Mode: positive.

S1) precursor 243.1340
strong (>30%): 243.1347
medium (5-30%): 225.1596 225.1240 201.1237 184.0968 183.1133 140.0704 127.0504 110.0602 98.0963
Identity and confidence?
Composition C11H19N2O4+; not identified further. Confidence 0.99. Retention 76 s.
Annotated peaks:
98.0963 C6H12N+ (loss of C5H7NO4)
110.0602 C6H8NO+ (loss of C5H11NO3)
127.0504 C5H7N2O2+ (loss of C6H12O2)
140.0704 C7H10NO2+ (loss of C4H9NO2)
183.1133 C9H15N2O2+ (loss of C2H4O2)
184.0968 C9H14NO3+ (loss of C2H5NO)
201.1237 C9H17N2O3+ (loss of C2H2O)
225.1240 C11H17N2O3+ (loss of H2O)
243.1347 C11H19N2O4+ precursor

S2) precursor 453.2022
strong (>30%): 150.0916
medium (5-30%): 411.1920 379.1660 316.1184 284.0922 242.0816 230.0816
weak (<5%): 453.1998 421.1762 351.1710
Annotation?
Best ion formula, uncertain: C25H29N2O6+. Confidence 0.88. Retention 504 s.
Annotated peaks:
150.0916 C9H12NO+
230.0816 C13H12NO3+
242.0816 C14H12NO3+
284.0922 C16H14NO4+ (loss of C9H15NO2)
316.1184 C17H18NO5+ (loss of C8H11NO)
351.1710 C21H23N2O3+ (loss of C4H6O3)
379.1660 C22H23N2O4+ (loss of C3H6O2)
411.1920 C23H27N2O5+ (loss of C2H2O)
453.1998 C25H29N2O6+ precursor

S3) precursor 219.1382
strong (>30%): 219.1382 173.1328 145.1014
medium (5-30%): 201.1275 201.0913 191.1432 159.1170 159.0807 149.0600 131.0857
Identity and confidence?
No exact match. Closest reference: parthenolide, C=C1C(=O)OC2C1CCC(C)=CCCC1(C)OC21 ([M+H-H2O]+ 231.1380), shifted by -12.0000 (-C). Ion formula C14H19O2+. The scaffold is a hypothesis. Retention 461 s.
Annotated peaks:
131.0857 C10H11+ (loss of C4H8O2)
145.1014 C11H13+ (loss of C3H6O2)
149.0600 C9H9O2+ (loss of C5H10)
159.0807 C11H11O+ (loss of C3H8O)
159.1170 C12H15+ (loss of C2H4O2)
173.1328 C13H17+ (loss of CH2O2)
191.1432 C13H19O+ (loss of CO)
201.1275 C14H17O+ (loss of H2O)
219.1382 C14H19O2+ precursor

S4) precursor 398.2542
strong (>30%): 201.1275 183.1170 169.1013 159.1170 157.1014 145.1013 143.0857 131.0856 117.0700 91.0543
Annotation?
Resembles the [M+NH4]+ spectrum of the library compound (CC1CCC2(C)C(CC(O)C(O)C23CO3)C1(C)CCC1=CC(=O)OC1O, m/z 384.2381); the precursor differs by +CH2. That gives C21H32O6 ([M+NH4]+). Treat the relationship as a lead only. Retention 580 s.
Annotated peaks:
91.0543 C7H7+
117.0700 C9H9+
131.0856 C10H11+
143.0857 C11H11+
145.1013 C11H13+
157.1014 C12H13+
159.1170 C12H15+
169.1013 C13H13+
183.1170 C14H15+

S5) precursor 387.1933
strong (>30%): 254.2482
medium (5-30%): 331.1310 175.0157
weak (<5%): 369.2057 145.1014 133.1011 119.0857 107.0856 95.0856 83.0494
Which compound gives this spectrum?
Unassigned. Retention 569 s.

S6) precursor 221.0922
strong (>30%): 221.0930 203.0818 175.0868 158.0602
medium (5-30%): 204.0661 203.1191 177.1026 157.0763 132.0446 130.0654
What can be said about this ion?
Composition C11H13N2O3+; not identified further. Confidence 1.00. Retention 98 s.
Annotated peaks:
130.0654 C9H8N+ (loss of C2H5NO3)
132.0446 C8H6NO+ (loss of C3H7NO2)
157.0763 C10H9N2+ (loss of CH2O2 + H2O)
158.0602 C10H8NO+ (loss of CH5NO2)
175.0868 C10H11N2O+ (loss of CH2O2)
177.1026 C10H13N2O+ (loss of CO2)
203.0818 C11H11N2O2+ (loss of H2O)
204.0661 C11H10NO3+ (loss of NH3)
221.0930 C11H13N2O3+ precursor

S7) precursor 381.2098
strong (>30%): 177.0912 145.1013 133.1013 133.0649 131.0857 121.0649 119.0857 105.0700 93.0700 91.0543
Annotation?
Formula only (level 4): ion C21H33O4S+; adduct uncertain. Retention 605 s.
Annotated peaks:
91.0543 C7H7+
93.0700 C7H9+
105.0700 C8H9+
119.0857 C9H11+
121.0649 C8H9O+
131.0857 C10H11+
133.0649 C9H9O+
133.1013 C10H13+
145.1013 C11H13+
177.0912 C11H13O2+

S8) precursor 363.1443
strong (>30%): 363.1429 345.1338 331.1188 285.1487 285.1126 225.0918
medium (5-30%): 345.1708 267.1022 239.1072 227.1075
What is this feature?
Composition C19H23O7+; not identified further. Confidence 1.00. Retention 462 s.
Annotated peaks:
225.0918 C15H13O2+ (loss of C4H10O5)
227.1075 C15H15O2+ (loss of C4H8O5)
239.1072 C16H15O2+ (loss of C3H8O5)
267.1022 C17H15O3+ (loss of C2H8O4)
285.1126 C17H17O4+ (loss of C2H6O3)
285.1487 C18H21O3+ (loss of CH2O4)
331.1188 C18H19O6+ (loss of CH4O)
345.1338 C19H21O6+ (loss of H2O)
363.1429 C19H23O7+ precursor

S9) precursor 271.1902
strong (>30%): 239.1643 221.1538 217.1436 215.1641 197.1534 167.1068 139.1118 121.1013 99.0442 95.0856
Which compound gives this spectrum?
Composition C15H27O4+; not identified further. Confidence 0.98. Retention 577 s.
Annotated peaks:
95.0856 C7H11+ (loss of C8H16O4)
99.0442 C5H7O2+ (loss of C10H20O2)
121.1013 C9H13+ (loss of C6H14O4)
139.1118 C9H15O+ (loss of C6H12O3)
167.1068 C10H15O2+ (loss of C5H12O2)
197.1534 C12H21O2+ (loss of C3H6O2)
215.1641 C12H23O3+ (loss of C3H4O)
217.1436 C11H21O4+ (loss of C4H6)
221.1538 C14H21O2+ (loss of CH6O2)
239.1643 C14H23O3+ (loss of CH4O)

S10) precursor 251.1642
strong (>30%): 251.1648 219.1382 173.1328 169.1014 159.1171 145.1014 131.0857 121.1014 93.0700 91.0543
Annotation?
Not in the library, but it fragments like 8-[3-oxo-2-[(E)-pent-2-enyl]cyclopenten-1-yl]octanoic acid (CCC=CCC1=C(CCCCCCCC(=O)O)CCC1=O) offset by -42.0470 = -C3H6. Likely C15H22O3, observed as [M+H]+. The link is tentative. Retention 592 s.
Annotated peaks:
91.0543 C7H7+ (loss of C8H16O3)
93.0700 C7H9+ (loss of C8H14O3)
121.1014 C9H13+ (loss of C6H10O3)
131.0857 C10H11+ (loss of C5H12O3)
145.1014 C11H13+ (loss of C4H10O3)
159.1171 C12H15+ (loss of C3H8O3)
173.1328 C13H17+ (loss of C2H6O3)
219.1382 C14H19O2+ (loss of CH4O)
251.1648 C15H23O3+ precursor

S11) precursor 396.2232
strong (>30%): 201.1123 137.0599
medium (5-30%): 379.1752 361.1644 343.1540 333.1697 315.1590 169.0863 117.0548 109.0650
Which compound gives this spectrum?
Ion C17H34NO9+, likely [M+NH4]+ of C17H30O9; structure open. Confidence 0.91. Retention 427 s.
Annotated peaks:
109.0650 C7H9O+
117.0548 C5H9O3+
137.0599 C8H9O2+
169.0863 C9H13O3+
201.1123 C10H17O4+ (loss of C7H17NO5)

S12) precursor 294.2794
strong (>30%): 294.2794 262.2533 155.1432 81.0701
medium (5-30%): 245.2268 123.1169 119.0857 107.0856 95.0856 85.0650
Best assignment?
Ion C19H36NO+, likely [M+H]+ of C19H35NO; structure open. Confidence 0.92. Retention 505 s.
Annotated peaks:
81.0701 C6H9+
85.0650 C5H9O+
95.0856 C7H11+ (loss of C12H25NO)
107.0856 C8H11+ (loss of C11H25NO)
119.0857 C9H11+ (loss of C10H25NO)
123.1169 C9H15+ (loss of C10H21NO)
155.1432 C10H19O+ (loss of C9H17N)
245.2268 C18H29+ (loss of CH7NO)
262.2533 C18H32N+ (loss of CH4O)
294.2794 C19H36NO+ precursor

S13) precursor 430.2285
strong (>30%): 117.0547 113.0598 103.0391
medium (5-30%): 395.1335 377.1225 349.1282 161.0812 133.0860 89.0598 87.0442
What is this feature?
Ion C17H36NO11+, likely [M+NH4]+ of C17H32O11; structure open. Likely class: Carboxylic acids and derivatives. Confidence 0.96. Retention 254 s.
Structure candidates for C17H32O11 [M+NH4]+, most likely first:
44% COC(=O)COCCOCCOCCOCCOCCOCCOCC(=O)O
56% none of these
Annotated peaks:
87.0442 C4H7O2+
89.0598 C4H9O2+
103.0391 C4H7O3+
113.0598 C6H9O2+
117.0547 C5H9O3+
133.0860 C6H13O3+
161.0812 C7H13O4+

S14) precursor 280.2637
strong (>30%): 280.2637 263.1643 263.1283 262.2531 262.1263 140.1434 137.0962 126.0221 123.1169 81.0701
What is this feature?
Composition C18H34NO+; not identified further. Confidence 1.00. Retention 456 s.
Annotated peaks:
81.0701 C6H9+ (loss of C12H25NO)
123.1169 C9H15+ (loss of C9H19NO)
137.0962 C9H13O+ (loss of C9H21N)
140.1434 C9H18N+ (loss of C9H16O)
262.2531 C18H32N+ (loss of H2O)
280.2637 C18H34NO+ precursor

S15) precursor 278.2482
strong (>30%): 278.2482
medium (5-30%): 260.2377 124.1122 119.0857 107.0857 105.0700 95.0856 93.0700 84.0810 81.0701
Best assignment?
Composition C18H32NO+; not identified further. Confidence 1.00. Retention 379 s.
Annotated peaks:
81.0701 C6H9+ (loss of C12H23NO)
84.0810 C5H10N+ (loss of C13H22O)
93.0700 C7H9+ (loss of C11H23NO)
95.0856 C7H11+ (loss of C11H21NO)
105.0700 C8H9+ (loss of C10H23NO)
107.0857 C8H11+ (loss of C10H21NO)
119.0857 C9H11+ (loss of C9H21NO)
124.1122 C8H14N+ (loss of C10H18O)
260.2377 C18H30N+ (loss of H2O)
278.2482 C18H32NO+ precursor

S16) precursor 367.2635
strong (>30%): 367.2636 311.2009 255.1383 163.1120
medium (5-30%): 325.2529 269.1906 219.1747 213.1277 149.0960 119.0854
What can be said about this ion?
Composition C25H35O2+; not identified further. Confidence 0.96. Retention 668 s.
Annotated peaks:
119.0854 C9H11+
149.0960 C10H13O+
163.1120 C11H15O+
213.1277 C15H17O+ (loss of C10H18O)
219.1747 C15H23O+ (loss of C10H12O)
255.1383 C17H19O2+ (loss of C8H16)
269.1906 C19H25O+ (loss of C6H10O)
311.2009 C21H27O2+ (loss of C4H8)
325.2529 C23H33O+ (loss of C2H2O)
367.2636 C25H35O2+ precursor

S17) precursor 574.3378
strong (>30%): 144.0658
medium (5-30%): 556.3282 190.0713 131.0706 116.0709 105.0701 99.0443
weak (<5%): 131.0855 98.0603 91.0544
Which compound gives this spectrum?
Composition C32H48NO8+; not identified further. Confidence 0.91. Retention 635 s.
Annotated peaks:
99.0443 C5H7O2+
105.0701 C8H9+
116.0709 C5H10NO2+
131.0706 C6H11O3+
144.0658 C6H10NO3+
190.0713 C7H12NO5+
556.3282 C32H46NO7+ (loss of H2O)

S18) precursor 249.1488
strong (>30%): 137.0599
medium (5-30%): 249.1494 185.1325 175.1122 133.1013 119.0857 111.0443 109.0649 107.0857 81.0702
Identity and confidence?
Level 3: related to the [M+H]+ ion of 1,7,7-Trimethyl-1,2,3,3a,5a,6,7,8-Octahydrocyclopenta[c]pentalene-4-Carboxylic Acid, CC1CCC2C(C(=O)O)=CC3CC(C)(C)CC132, with +O -H2 (+13.9793 Da). Formula C15H20O3, [M+H]+. The formula is firmer than the structure. Retention 608 s.
Annotated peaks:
81.0702 C6H9+ (loss of C9H12O3)
107.0857 C8H11+ (loss of C7H10O3)
109.0649 C7H9O+ (loss of C8H12O2)
111.0443 C6H7O2+ (loss of C9H14O)
119.0857 C9H11+ (loss of C6H10O3)
133.1013 C10H13+ (loss of C5H8O3)
137.0599 C8H9O2+ (loss of C7H12O)
175.1122 C12H15O+ (loss of C3H6O2)
249.1494 C15H21O3+ precursor

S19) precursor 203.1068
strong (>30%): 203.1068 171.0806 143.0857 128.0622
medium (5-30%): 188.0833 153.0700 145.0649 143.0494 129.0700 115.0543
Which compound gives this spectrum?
Composition C13H15O2+; not identified further. Possibly formed in the source. Confidence 1.00. Retention 560 s.
Annotated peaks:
115.0543 C9H7+ (loss of C4H8O2)
128.0622 C10H8+•
129.0700 C10H9+ (loss of C3H6O2)
143.0494 C10H7O+ (loss of C3H8O)
143.0857 C11H11+ (loss of C2H4O2)
145.0649 C10H9O+ (loss of C3H6O)
153.0700 C12H9+ (loss of CH6O2)
171.0806 C12H11O+ (loss of CH4O)
188.0833 C12H12O2+•
203.1068 C13H15O2+ precursor

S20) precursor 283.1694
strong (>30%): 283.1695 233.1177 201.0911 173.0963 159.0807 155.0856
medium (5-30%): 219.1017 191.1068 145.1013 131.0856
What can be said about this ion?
Composition C19H23O2+; not identified further. Confidence 1.00. Retention 526 s.
Annotated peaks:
131.0856 C10H11+ (loss of C9H12O2)
145.1013 C11H13+ (loss of C8H10O2)
155.0856 C12H11+ (loss of C7H12O2)
159.0807 C11H11O+ (loss of C8H12O)
173.0963 C12H13O+ (loss of C7H10O)
191.1068 C12H15O2+ (loss of C7H8)
201.0911 C13H13O2+ (loss of C6H10)
283.1695 C19H23O2+ precursor

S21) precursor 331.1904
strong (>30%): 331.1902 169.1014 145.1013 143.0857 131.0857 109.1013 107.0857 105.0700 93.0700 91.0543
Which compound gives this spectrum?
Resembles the [M+H]+ spectrum of 9-hydroxy-1,4a-dimethyl-7-propan-2-yl-2,3,4,9,10,10a-hexahydrophenanthrene-1-carboxylic acid (CC(C)c1ccc2c(c1)C(O)CC1C(C)(C(=O)O)CCCC21C, m/z 317.2111); the precursor differs by +O -H2. That gives C20H26O4 ([M+H]+). Treat the relationship as a lead only. Retention 529 s.
Annotated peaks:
91.0543 C7H7+
93.0700 C7H9+
105.0700 C8H9+
107.0857 C8H11+
109.1013 C8H13+
131.0857 C10H11+
143.0857 C11H11+ (loss of C9H16O4)
145.1013 C11H13+ (loss of C9H14O4)
169.1014 C13H13+ (loss of C7H14O4)
331.1902 C20H27O4+ precursor

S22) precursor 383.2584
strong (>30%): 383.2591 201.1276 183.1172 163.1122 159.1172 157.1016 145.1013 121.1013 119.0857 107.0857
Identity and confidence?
Best ion formula, uncertain: C25H35O3+. Another ion of the same compound would help confirm this. Confidence 0.73. Retention 658 s.
Annotated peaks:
107.0857 C8H11+
119.0857 C9H11+
121.1013 C9H13+
145.1013 C11H13+
157.1016 C12H13+
159.1172 C12H15+
163.1122 C11H15O+
183.1172 C14H15+
201.1276 C14H17O+ (loss of C11H18O2)
383.2591 C25H35O3+ precursor

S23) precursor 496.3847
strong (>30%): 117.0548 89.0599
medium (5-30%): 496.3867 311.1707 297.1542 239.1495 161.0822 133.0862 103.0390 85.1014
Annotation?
Ion C25H54NO8+, likely [M+NH4]+ of C25H50O8; structure open. Confidence 0.90. Retention 650 s.
Structure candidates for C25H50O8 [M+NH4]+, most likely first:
18% CCCCCCCCCCCCOCCOCCOCCOCCOCCOCC(=O)OC
82% none of these
Annotated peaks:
85.1014 C6H13+
89.0599 C4H9O2+
103.0390 C4H7O3+
117.0548 C5H9O3+
133.0862 C6H13O3+
239.1495 C10H23O6+
297.1542 C12H25O8+ (loss of C13H29N)
311.1707 C13H27O8+ (loss of C12H27N)
496.3867 C25H54NO8+ precursor

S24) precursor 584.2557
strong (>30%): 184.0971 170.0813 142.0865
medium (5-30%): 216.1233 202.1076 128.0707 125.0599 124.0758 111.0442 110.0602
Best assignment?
Composition C24H42NO15+; not identified further. Likely class: Organooxygen compounds. Confidence 0.98. Retention 130 s.
Annotated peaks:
110.0602 C6H8NO+
111.0442 C6H7O2+
124.0758 C7H10NO+
125.0599 C7H9O2+
128.0707 C6H10NO2+
142.0865 C7H12NO2+
170.0813 C8H12NO3+
184.0971 C9H14NO3+
202.1076 C9H16NO4+
216.1233 C10H18NO4+

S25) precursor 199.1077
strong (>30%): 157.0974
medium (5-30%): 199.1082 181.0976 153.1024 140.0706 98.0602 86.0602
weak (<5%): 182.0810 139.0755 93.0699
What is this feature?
Composition C9H15N2O3+; not identified further. Confidence 1.00. Retention 71 s.
Annotated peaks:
86.0602 C4H8NO+ (loss of C5H7NO2)
98.0602 C5H8NO+ (loss of C4H7NO2)
140.0706 C7H10NO2+ (loss of C2H5NO)
153.1024 C8H13N2O+ (loss of CH2O2)
157.0974 C7H13N2O2+ (loss of C2H2O)
181.0976 C9H13N2O2+ (loss of H2O)
199.1082 C9H15N2O3+ precursor

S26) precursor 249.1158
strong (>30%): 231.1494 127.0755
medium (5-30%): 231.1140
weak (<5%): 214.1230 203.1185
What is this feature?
No annotation. Retention 139 s.

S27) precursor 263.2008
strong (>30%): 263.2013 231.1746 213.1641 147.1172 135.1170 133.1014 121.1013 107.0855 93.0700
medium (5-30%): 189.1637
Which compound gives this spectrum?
Composition C17H27O2+; not identified further. Confidence 1.00. Retention 652 s.
Annotated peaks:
93.0700 C7H9+ (loss of C10H18O2)
107.0855 C8H11+ (loss of C9H16O2)
121.1013 C9H13+ (loss of C8H14O2)
133.1014 C10H13+ (loss of C7H14O2)
135.1170 C10H15+ (loss of C7H12O2)
147.1172 C11H15+ (loss of C6H12O2)
189.1637 C14H21+ (loss of C3H6O2)
213.1641 C16H21+ (loss of CH6O2)
231.1746 C16H23O+ (loss of CH4O)
263.2013 C17H27O2+ precursor

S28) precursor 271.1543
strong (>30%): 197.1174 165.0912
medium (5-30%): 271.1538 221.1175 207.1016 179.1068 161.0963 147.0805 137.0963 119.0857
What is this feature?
Composition C14H23O5+; not identified further. Confidence 1.00. Retention 357 s.
Annotated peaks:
119.0857 C9H11+ (loss of C5H12O5)
137.0963 C9H13O+ (loss of C5H10O4)
147.0805 C10H11O+ (loss of C4H12O4)
161.0963 C11H13O+ (loss of C3H10O4)
165.0912 C10H13O2+ (loss of C4H10O3)
179.1068 C11H15O2+ (loss of C3H8O3)
197.1174 C11H17O3+ (loss of C3H6O2)
207.1016 C12H15O3+ (loss of C2H8O2)
221.1175 C13H17O3+ (loss of CH6O2)
271.1538 C14H23O5+ precursor

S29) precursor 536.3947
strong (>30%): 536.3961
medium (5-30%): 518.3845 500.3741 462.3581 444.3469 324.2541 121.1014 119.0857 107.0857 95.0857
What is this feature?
Composition C31H54NO6+; not identified further. Confidence 0.99. Retention 534 s.
Annotated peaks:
95.0857 C7H11+
107.0857 C8H11+
119.0857 C9H11+
121.1014 C9H13+
324.2541 C19H34NO3+
444.3469 C28H46NO3+ (loss of C3H8O3)
462.3581 C28H48NO4+ (loss of C3H6O2)
500.3741 C31H50NO4+ (loss of 2 H2O)
518.3845 C31H52NO5+ (loss of H2O)
536.3961 C31H54NO6+ precursor

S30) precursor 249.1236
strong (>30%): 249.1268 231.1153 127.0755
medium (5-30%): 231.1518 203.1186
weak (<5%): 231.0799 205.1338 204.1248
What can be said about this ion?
No confident match or formula. Retention 132 s.

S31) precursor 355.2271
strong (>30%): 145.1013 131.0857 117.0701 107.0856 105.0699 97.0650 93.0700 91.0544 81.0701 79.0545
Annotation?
No confident match or formula. Retention 646 s.

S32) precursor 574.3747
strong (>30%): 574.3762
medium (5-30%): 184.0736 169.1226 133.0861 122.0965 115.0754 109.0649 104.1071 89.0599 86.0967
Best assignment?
Formula C33H51NO7 ([M+H]+), rings plus double bonds: 9. No structure assigned. Retention 409 s.
Annotated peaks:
86.0967 C5H12N+
104.1071 C5H14NO+
109.0649 C7H9O+
115.0754 C6H11O2+
122.0965 C8H12N+
169.1226 C10H17O2+
184.0736 C9H12O4+•
574.3762 C33H52NO7+ precursor

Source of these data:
Source given for the study: Ocean Environmental Samples
MS platform: Q Exactive
Method: Q Exactive
Title: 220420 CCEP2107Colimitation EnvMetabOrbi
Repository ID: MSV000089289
